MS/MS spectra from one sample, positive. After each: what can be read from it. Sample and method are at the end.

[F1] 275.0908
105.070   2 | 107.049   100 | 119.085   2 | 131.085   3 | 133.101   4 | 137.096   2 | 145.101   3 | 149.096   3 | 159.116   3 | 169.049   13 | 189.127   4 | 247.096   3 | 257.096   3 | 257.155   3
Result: Fragment formulas: 169.049 C8H9O4+, 107.049 C7H7O+. Ion C15H15O5+, likely [M+H]+ of C15H14O5; structure open. It comes off at 204 s.
Structure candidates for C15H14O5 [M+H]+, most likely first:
- 0.30 phloretin, O=C(CCc1ccc(O)cc1)c1c(O)cc(O)cc1O
- 0.70 not listed

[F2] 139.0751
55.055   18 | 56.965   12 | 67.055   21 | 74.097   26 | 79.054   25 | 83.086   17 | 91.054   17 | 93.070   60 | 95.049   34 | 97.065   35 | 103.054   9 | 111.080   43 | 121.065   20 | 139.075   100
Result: The ion is C8H11O2+. It comes off at 199 s.

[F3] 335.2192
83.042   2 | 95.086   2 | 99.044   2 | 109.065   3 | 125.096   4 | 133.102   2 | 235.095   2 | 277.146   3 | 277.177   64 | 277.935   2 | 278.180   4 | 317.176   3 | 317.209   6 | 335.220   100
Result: Assigned ions: 317.209 C18H30NaO3+, 277.177 C15H26NaO3+, 125.096 C8H13O+, 109.065 C7H9O+. Ion C18H32NaO4+, likely [M+Na]+ of C18H32O4; structure open. It comes off at 245 s.

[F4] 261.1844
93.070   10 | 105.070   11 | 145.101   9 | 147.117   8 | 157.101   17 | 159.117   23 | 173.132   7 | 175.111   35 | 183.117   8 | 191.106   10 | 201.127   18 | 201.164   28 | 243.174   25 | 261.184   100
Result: The ion is C17H25O2+. It comes off at 206 s.

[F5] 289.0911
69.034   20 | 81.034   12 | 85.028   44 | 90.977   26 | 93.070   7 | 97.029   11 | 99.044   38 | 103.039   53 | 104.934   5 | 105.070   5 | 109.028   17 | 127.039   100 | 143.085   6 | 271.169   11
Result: The ion is C12H17O8+. It comes off at 246 s.

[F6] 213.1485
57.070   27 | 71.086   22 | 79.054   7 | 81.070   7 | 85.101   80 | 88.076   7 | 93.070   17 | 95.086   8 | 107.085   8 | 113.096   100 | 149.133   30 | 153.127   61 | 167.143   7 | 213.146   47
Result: Main product ions: 153.127 C10H17O+, 149.133 C11H17+, 113.096 C7H13O+, 85.101 C6H13+, 71.086 C5H11+, 57.070 C4H9+. The ion is C12H21O3+. It comes off at 188 s.

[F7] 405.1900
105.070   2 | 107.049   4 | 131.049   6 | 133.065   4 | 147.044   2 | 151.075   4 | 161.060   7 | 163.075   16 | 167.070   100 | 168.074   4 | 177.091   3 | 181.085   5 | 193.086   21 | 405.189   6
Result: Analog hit: Hexahydrocurcumin | COc1cc(CCC(=O)CC(O)CCc2ccc(O)c(OC)c2)ccc1O | [M+H]+ | delta +30.0106 | +CH2O. 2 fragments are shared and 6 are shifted. So [M+H]+ of C22H28O7. The link is tentative. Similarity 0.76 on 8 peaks. It comes off at 188 s.

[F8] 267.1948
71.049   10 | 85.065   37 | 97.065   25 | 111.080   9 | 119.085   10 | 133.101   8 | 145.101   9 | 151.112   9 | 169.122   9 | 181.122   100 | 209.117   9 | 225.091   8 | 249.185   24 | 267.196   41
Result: The ion is C16H27O3+. It comes off at 205 s.

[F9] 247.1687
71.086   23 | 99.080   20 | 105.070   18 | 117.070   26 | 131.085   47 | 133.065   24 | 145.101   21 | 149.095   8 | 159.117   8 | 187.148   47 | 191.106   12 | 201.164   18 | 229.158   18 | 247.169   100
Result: Fragments: 187.148 C14H19+, 133.065 C9H9O+, 131.085 C10H11+, 117.070 C9H9+. The ion is C16H23O2+. It comes off at 193 s.

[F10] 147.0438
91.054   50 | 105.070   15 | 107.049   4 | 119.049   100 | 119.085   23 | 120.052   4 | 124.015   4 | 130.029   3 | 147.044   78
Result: The ion is C9H7O2+. It comes off at 226 s.

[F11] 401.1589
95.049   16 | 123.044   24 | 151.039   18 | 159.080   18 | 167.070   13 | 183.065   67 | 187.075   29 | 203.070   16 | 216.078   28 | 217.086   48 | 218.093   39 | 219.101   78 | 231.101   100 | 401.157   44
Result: The ion is C22H25O7+. It comes off at 213 s.
Structure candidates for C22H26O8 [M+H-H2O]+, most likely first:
- 0.07 COc1cc2c(c(OC)c1O)C1c3c(cc(OC)c(O)c3OC)OCC(C2)C1CO
- 0.05 syringaresinol, COc1cc(C2OCC3C(c4cc(OC)c(O)c(OC)c4)OCC23)cc(OC)c1O
- 0.88 not listed

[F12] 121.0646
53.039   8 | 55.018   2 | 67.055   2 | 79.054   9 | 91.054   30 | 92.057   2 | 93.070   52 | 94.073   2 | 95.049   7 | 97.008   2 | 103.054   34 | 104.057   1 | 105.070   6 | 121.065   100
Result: The ion is C8H9O+. Class: Benzene and substituted derivatives. It comes off at 235 s.

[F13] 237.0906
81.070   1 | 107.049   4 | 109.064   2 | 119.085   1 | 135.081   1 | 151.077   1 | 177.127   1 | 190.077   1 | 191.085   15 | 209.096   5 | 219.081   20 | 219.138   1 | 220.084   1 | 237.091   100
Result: The ion is C16H13O2+. It comes off at 202 s.

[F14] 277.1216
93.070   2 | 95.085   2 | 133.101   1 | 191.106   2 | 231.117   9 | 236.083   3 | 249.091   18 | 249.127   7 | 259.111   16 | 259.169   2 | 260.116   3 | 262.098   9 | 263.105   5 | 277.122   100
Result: Fragments: 259.111 C19H15O+, 249.127 C18H17O+, 249.091 C17H13O2+, 231.117 C18H15+. The ion is C19H17O2+. It comes off at 235 s.

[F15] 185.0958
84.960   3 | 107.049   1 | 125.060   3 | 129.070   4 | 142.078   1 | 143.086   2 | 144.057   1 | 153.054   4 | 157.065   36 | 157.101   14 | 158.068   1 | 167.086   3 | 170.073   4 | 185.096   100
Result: The ion is C13H13O+. It comes off at 234 s.

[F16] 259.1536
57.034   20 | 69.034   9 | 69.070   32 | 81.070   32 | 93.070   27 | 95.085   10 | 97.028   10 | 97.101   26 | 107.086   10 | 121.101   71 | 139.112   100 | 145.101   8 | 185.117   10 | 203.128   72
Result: Ion formula probably C13H23O5+. It comes off at 211 s.
Structure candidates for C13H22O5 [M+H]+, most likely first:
- 0.22 10-(oxiran-2-ylmethoxy)-10-oxodecanoic acid, O=C(O)CCCCCCCCC(=O)OCC1CO1
- 0.78 not listed

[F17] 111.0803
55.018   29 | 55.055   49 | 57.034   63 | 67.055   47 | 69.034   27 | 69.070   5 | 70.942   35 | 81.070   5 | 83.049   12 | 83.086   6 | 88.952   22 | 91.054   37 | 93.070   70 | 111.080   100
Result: Ion formula probably C7H11O+. It comes off at 232 s.

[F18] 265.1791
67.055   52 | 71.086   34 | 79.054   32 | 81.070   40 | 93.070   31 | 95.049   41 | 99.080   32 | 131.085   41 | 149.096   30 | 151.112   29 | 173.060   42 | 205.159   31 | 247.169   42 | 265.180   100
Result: The ion is C16H25O3+. It comes off at 193 s.

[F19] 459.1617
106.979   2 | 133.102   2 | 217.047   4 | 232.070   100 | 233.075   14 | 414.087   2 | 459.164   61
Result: Ion C22H28NaO9+, likely [M+Na]+ of C22H28O9; structure open. It comes off at 196 s.
Structure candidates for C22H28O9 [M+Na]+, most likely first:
- 0.49 COc1cc(C(O)C(CO)Oc2c(OC)cc(C=CCO)cc2OC)cc(OC)c1O
- 0.51 not listed

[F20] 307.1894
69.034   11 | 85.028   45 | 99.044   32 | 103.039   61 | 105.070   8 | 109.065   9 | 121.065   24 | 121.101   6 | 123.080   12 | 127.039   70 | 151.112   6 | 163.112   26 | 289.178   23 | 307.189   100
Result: Ion formula probably C18H27O4+. It comes off at 217 s.

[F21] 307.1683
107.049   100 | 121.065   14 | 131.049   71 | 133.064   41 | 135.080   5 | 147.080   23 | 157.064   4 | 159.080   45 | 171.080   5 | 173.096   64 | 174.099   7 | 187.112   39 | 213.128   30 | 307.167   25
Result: Main product ions: 187.112 C13H15O+, 173.096 C12H13O+, 159.080 C11H11O+, 133.064 C9H9O+, 131.049 C9H7O+, 107.049 C7H7O+. The ion is C21H23O2+. It comes off at 229 s.

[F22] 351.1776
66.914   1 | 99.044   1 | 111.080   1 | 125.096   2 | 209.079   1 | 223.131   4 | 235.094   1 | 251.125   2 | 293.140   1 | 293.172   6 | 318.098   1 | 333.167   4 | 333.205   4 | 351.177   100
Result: Ion C17H28NaO6+, likely [M+Na]+ of C17H28O6; structure open. It comes off at 200 s.

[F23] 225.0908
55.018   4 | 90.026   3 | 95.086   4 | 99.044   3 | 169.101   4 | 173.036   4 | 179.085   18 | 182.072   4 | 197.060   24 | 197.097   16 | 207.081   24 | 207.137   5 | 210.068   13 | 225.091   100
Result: The ion is C15H13O2+. It comes off at 202 s.

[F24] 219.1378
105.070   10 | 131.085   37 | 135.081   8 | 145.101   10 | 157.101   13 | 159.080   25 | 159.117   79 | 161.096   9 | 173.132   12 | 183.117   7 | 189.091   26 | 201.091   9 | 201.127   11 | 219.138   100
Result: Fragment formulas: 189.091 C12H13O2+, 159.117 C12H15+, 159.080 C11H11O+, 131.085 C10H11+. The ion is C14H19O2+. It comes off at 211 s.

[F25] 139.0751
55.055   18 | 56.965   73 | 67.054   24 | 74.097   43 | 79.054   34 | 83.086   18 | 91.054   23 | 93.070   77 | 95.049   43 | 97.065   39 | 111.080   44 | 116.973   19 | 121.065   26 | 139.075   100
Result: Fragment formulas: 111.080 C7H11O+, 93.070 C7H9+. The ion is C8H11O2+. It comes off at 232 s.

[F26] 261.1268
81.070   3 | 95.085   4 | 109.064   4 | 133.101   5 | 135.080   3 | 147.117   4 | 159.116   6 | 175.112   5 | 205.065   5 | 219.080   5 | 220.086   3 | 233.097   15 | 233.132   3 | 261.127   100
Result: Ion formula probably C19H17O+. It comes off at 203 s.

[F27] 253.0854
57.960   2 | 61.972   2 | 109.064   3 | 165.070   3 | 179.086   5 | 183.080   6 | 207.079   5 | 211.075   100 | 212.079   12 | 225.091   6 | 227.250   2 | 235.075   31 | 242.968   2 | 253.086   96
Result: The ion is C16H13O3+. It comes off at 203 s.

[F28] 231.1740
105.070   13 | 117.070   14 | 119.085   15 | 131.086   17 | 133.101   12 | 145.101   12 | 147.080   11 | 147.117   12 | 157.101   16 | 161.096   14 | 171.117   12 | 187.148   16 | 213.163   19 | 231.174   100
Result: Fragments: 213.163 C16H21+, 157.101 C12H13+, 131.086 C10H11+. The ion is C16H23O+. It comes off at 230 s.

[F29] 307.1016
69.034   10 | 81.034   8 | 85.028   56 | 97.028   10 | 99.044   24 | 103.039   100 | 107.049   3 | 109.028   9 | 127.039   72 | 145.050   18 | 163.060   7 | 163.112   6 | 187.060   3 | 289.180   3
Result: Peaks explained: 127.039 C6H7O3+, 103.039 C4H7O3+. The ion is C12H19O9+. It comes off at 246 s.

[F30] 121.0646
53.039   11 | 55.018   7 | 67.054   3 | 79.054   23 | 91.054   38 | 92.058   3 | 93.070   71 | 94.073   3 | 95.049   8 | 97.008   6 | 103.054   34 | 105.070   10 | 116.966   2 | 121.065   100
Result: The ion is C8H9O+. It comes off at 199 s.

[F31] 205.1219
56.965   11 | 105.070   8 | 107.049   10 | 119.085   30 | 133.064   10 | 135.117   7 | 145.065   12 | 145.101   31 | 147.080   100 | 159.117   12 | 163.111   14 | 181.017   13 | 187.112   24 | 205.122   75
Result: The ion is C13H17O2+. It comes off at 221 s.

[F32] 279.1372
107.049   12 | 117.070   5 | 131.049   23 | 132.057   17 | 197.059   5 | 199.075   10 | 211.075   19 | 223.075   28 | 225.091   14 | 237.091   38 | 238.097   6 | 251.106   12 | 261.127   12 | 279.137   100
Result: Peaks explained: 237.091 C16H13O2+, 223.075 C15H11O2+. The ion is C19H19O2+. It comes off at 208 s.

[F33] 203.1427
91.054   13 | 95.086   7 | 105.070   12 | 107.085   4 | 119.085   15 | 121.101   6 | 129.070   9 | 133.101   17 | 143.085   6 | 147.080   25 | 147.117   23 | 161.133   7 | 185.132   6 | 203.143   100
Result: Peaks explained: 147.117 C11H15+, 147.080 C10H11O+, 133.101 C10H13+, 119.085 C9H11+. The ion is C14H19O+. It comes off at 230 s.

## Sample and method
Organism or sample type: Homo sapiens
MS platform: Q Exactive
Study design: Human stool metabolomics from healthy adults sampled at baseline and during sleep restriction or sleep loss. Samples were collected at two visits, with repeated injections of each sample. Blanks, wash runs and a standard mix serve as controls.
This injection: method: C18 reverse phase, positive mode, Q Exactive; time: visit 1; treatment: sleep restriction/sleep loss; extract: ethanol-water (9:1); material: stool
Project: ONR Primary - Stool
